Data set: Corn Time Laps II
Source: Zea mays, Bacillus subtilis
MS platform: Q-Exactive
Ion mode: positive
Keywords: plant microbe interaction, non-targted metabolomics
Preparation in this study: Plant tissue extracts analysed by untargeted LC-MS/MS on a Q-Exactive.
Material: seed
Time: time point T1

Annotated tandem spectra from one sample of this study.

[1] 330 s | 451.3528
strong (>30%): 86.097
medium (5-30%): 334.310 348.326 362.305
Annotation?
Likely formula C26H46N2O4 ([M+H]+, ion C26H47N2O4+). Class: Carboxylic acids and derivatives.
Assigned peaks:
  m/z 86.097 C5H12N+
  m/z 334.310 C22H40NO+
  m/z 348.326 C23H42NO+
  m/z 362.305 C23H40NO2+ loss of C3H7NO2

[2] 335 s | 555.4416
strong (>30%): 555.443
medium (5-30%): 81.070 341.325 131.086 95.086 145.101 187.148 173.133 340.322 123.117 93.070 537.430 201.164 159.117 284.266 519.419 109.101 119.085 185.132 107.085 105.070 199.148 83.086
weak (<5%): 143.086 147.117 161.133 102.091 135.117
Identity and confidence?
Composition C36H59O4+; not identified further.
Assigned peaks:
  m/z 81.070 C6H9+
  m/z 83.086 C6H11+
  m/z 93.070 C7H9+
  m/z 95.086 C7H11+
  m/z 105.070 C8H9+
  m/z 107.085 C8H11+
  m/z 109.101 C8H13+
  m/z 119.085 C9H11+
  m/z 123.117 C9H15+
  m/z 131.086 C10H11+
  m/z 135.117 C10H15+
  m/z 143.086 C11H11+
  m/z 145.101 C11H13+
  m/z 147.117 C11H15+
  m/z 159.117 C12H15+
  m/z 161.133 C12H17+
  m/z 173.133 C13H17+
  m/z 185.132 C14H17+
  m/z 187.148 C14H19+
  m/z 199.148 C15H19+
  m/z 201.164 C15H21+
  m/z 519.419 C36H55O2+ loss of 2 H2O
  m/z 537.430 C36H57O3+ loss of H2O
  m/z 555.443 C36H59O4+ (precursor)

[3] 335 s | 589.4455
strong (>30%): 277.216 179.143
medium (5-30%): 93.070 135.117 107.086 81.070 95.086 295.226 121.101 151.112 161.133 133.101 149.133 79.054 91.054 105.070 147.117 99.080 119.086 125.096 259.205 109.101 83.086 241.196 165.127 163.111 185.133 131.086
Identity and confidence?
Composition C36H61O6+; not identified further.
Assigned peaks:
  m/z 79.054 C6H7+
  m/z 81.070 C6H9+
  m/z 83.086 C6H11+
  m/z 91.054 C7H7+
  m/z 93.070 C7H9+
  m/z 95.086 C7H11+
  m/z 99.080 C6H11O+
  m/z 105.070 C8H9+
  m/z 107.086 C8H11+
  m/z 109.101 C8H13+
  m/z 119.086 C9H11+
  m/z 121.101 C9H13+
  m/z 125.096 C8H13O+
  m/z 131.086 C10H11+
  m/z 133.101 C10H13+
  m/z 135.117 C10H15+
  m/z 147.117 C11H15+
  m/z 149.133 C11H17+
  m/z 151.112 C10H15O+
  m/z 161.133 C12H17+
  m/z 163.111 C11H15O+
  m/z 165.127 C11H17O+
  m/z 179.143 C12H19O+
  m/z 185.133 C14H17+
  m/z 241.196 C18H25+
  m/z 259.205 C18H27O+
  m/z 277.216 C18H29O2+
  m/z 295.226 C18H31O3+

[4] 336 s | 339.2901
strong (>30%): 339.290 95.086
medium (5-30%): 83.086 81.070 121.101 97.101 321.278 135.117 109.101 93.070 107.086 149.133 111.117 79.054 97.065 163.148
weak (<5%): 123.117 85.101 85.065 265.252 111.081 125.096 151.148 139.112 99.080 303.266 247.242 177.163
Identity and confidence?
Composition C21H39O3+; not identified further. May be an in-source fragment.
Assigned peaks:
  m/z 79.054 C6H7+
  m/z 81.070 C6H9+
  m/z 83.086 C6H11+
  m/z 85.065 C5H9O+
  m/z 85.101 C6H13+
  m/z 93.070 C7H9+
  m/z 95.086 C7H11+
  m/z 97.065 C6H9O+
  m/z 97.101 C7H13+
  m/z 99.080 C6H11O+
  m/z 107.086 C8H11+
  m/z 109.101 C8H13+
  m/z 111.081 C7H11O+
  m/z 111.117 C8H15+
  m/z 121.101 C9H13+
  m/z 123.117 C9H15+
  m/z 125.096 C8H13O+
  m/z 135.117 C10H15+
  m/z 139.112 C9H15O+
  m/z 149.133 C11H17+
  m/z 151.148 C11H19+
  m/z 163.148 C12H19+
  m/z 177.163 C13H21+
  m/z 247.242 C18H31+ loss of C3H8O3
  m/z 265.252 C18H33O+ loss of C3H6O2
  m/z 321.278 C21H37O2+ loss of H2O
  m/z 339.290 C21H39O3+ (precursor)

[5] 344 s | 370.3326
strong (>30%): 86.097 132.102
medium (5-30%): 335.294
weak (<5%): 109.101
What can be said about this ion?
Composition C22H44NO3+; not identified further.
Assigned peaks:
  m/z 86.097 C5H12N+
  m/z 109.101 C8H13+
  m/z 132.102 C6H14NO2+
  m/z 335.294 C22H39O2+ loss of H2O + NH3

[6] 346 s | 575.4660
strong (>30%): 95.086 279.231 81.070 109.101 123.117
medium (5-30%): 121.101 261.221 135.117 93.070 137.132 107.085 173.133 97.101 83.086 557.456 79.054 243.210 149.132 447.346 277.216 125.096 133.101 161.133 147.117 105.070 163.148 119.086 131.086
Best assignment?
Best ion formula, uncertain: C36H63O5+.
Assigned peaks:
  m/z 79.054 C6H7+
  m/z 81.070 C6H9+
  m/z 83.086 C6H11+
  m/z 93.070 C7H9+
  m/z 95.086 C7H11+
  m/z 97.101 C7H13+
  m/z 105.070 C8H9+
  m/z 107.085 C8H11+
  m/z 109.101 C8H13+
  m/z 119.086 C9H11+
  m/z 121.101 C9H13+
  m/z 123.117 C9H15+
  m/z 125.096 C8H13O+
  m/z 131.086 C10H11+
  m/z 133.101 C10H13+
  m/z 135.117 C10H15+
  m/z 137.132 C10H17+
  m/z 147.117 C11H15+
  m/z 149.132 C11H17+
  m/z 161.133 C12H17+
  m/z 163.148 C12H19+
  m/z 173.133 C13H17+
  m/z 243.210 C18H27+
  m/z 261.221 C18H29O+
  m/z 277.216 C18H29O2+
  m/z 279.231 C18H31O2+
  m/z 447.346 C28H47O4+
  m/z 557.456 C36H61O4+ loss of H2O

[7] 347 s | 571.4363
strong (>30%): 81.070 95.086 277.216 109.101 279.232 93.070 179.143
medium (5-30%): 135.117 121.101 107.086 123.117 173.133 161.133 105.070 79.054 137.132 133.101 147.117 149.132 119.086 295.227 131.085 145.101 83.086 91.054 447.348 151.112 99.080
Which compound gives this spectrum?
Best ion formula, uncertain: C36H59O5+.
Assigned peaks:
  m/z 79.054 C6H7+
  m/z 81.070 C6H9+
  m/z 83.086 C6H11+
  m/z 91.054 C7H7+
  m/z 93.070 C7H9+
  m/z 95.086 C7H11+
  m/z 99.080 C6H11O+
  m/z 105.070 C8H9+
  m/z 107.086 C8H11+
  m/z 109.101 C8H13+
  m/z 119.086 C9H11+
  m/z 121.101 C9H13+
  m/z 123.117 C9H15+
  m/z 131.085 C10H11+
  m/z 133.101 C10H13+
  m/z 135.117 C10H15+
  m/z 137.132 C10H17+
  m/z 145.101 C11H13+
  m/z 147.117 C11H15+
  m/z 149.132 C11H17+
  m/z 151.112 C10H15O+
  m/z 161.133 C12H17+
  m/z 173.133 C13H17+
  m/z 179.143 C12H19O+
  m/z 277.216 C18H29O2+
  m/z 279.232 C18H31O2+
  m/z 295.227 C18H31O3+
  m/z 447.348 C28H47O4+

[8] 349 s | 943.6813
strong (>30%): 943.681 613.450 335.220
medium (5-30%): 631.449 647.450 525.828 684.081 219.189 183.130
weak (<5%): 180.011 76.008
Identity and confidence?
No annotation.
